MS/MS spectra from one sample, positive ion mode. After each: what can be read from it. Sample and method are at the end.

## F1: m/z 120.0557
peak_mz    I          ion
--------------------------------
120.0558   100.0      C6H6N3+ precursor
79.0294    42.5       C4H3N2+ (C2H3N lost)
93.0449    27.1       C5H5N2+ (HCN lost)
68.0499    9.4
52.0188    4.4        C3H2N+ (C3H4N2 lost)
91.0545    2.1
66.0343    1.7        C4H4N+ (C2H2N2 lost)
ID: Composition C6H6N3+; not identified further. tR 0.2 min.

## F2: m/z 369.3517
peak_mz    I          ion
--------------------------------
369.3521   100.0      C27H45+ precursor
147.1169   62.6       C11H15+
161.1329   48.8       C12H17+
135.1169   43.2       C10H15+
109.1014   41.4       C8H13+
95.0857    37.7       C7H11+
81.0702    28.8       C6H9+
83.0856    25.9       C6H11+
175.1485   20.8       C13H19+ (C14H26 lost)
123.1169   20.2       C9H15+
133.1012   19.0
121.1012   18.9
71.0860    16.4       C5H11+
149.1328   16.3       C11H17+
93.0701    16.1       C7H9+
97.1015    14.4       C7H13+
107.0856   14.3       C8H11+
69.0703    14.0       C5H9+
189.1640   13.8       C14H21+ (C13H24 lost)
105.0699   12.9       C8H9+
243.2106   12.6       C18H27+ (C9H18 lost)
119.0857   12.1       C9H11+
111.1170   11.5       C8H15+
215.1801   11.3       C16H23+ (C11H22 lost)
67.0548    10.2       C5H7+
259.2428   6.5        C19H31+ (C8H14 lost)
163.1487   5.8        C12H19+
57.0704    5.7        C4H9+
ID: Composition C27H45+; not identified further. tR 0.2 min.

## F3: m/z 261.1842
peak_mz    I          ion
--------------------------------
261.1848   100.0      C17H25O2+ precursor
57.0704    29.1       C4H9+
205.1223   12.4       C13H17O2+ (C4H8 lost)
95.0856    7.3        C7H11+ (C10H14O2 lost)
149.0233   6.1
123.1168   5.2        C9H15+ (C8H10O2 lost)
81.0702    3.7        C6H9+ (C11H16O2 lost)
136.9381   3.3
109.1017   3.3        C8H13+ (C9H12O2 lost)
121.1004   3.0
ID: Composition C17H25O2+; not identified further. tR 0.3 min.
Structure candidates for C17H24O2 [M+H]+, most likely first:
  1-(3,5-ditert-butyl-4-hydroxyphenyl)prop-2-en-1-one, C=CC(=O)c1cc(C(C)(C)C)c(O)c(C(C)(C)C)c1 (0.08)
  6,8-ditert-butyl-3,4-dihydrochromen-2-one, CC(C)(C)c1cc2c(c(C(C)(C)C)c1)OC(=O)CC2 (0.03)
  CC(=O)c1cc(C(C)(C)C)c(C=O)c(C(C)(C)C)c1 (in silico) (0.03)
  other (0.86)

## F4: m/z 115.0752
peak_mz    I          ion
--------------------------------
69.0703    100.0      C5H9+ (CH2O2 lost)
55.0548    66.3       C4H7+ (C2H4O2 lost)
97.0649    25.6       C6H9O+ (H2O lost)
115.0757   14.0       C6H11O2+ precursor
73.0652    13.4       C4H9O+ (C2H2O lost)
59.0497    7.9        C3H7O+ (C3H4O lost)
74.0968    6.3
69.0340    5.1        C4H5O+ (C2H6O lost)
72.0813    4.9
87.0440    4.7        C4H7O2+ (C2H4 lost)
97.1014    4.6
55.0184    4.6
91.0575    4.2
72.0447    3.7
76.8875    3.4
57.0338    3.2
70.0656    3.2
87.1153    3.2
73.0399    2.8
ID: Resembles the [M+H]+ spectrum of Mevalolactone (CC1(O)CCOC(=O)C1, m/z 131.0703); the precursor differs by -O. (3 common, 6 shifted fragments) That gives C6H10O2 ([M+H]+). Most simply one oxygen fewer (a deoxy form), position undetermined. The link is tentative. tR 0.3 min.

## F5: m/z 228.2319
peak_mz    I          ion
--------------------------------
228.2326   100.0      C14H30NO+ precursor
83.0858    18.7       C6H11+ (C8H19NO lost)
69.0704    16.7       C5H9+ (C9H21NO lost)
173.1330   15.2
159.1170   9.6
57.0705    7.6        C4H9+ (C10H21NO lost)
97.1012    7.4        C7H13+ (C7H17NO lost)
121.1010   6.9
185.1339   5.4
99.0807    4.9        C6H11O+ (C8H19N lost)
109.1017   4.8        C8H13+ (C6H17NO lost)
113.0962   4.4        C7H13O+ (C7H17N lost)
55.0549    4.1        C4H7+ (C10H23NO lost)
131.0857   3.9
125.0173   3.8
81.8691    3.8
51.0646    3.4
53.9386    3.2
ID: Composition C14H30NO+; not identified further. tR 0.4 min.

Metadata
Species: Homo sapiens
Acquired on: Q Exactive
Run details: extract: ethanol-water (9:1); material: vagina; clinical group: healthy; method: C18 positive ESI, Q Exactive
Title: Amerindians UrbanizationGradient
Tags: feces, urine, skin, urban
Repository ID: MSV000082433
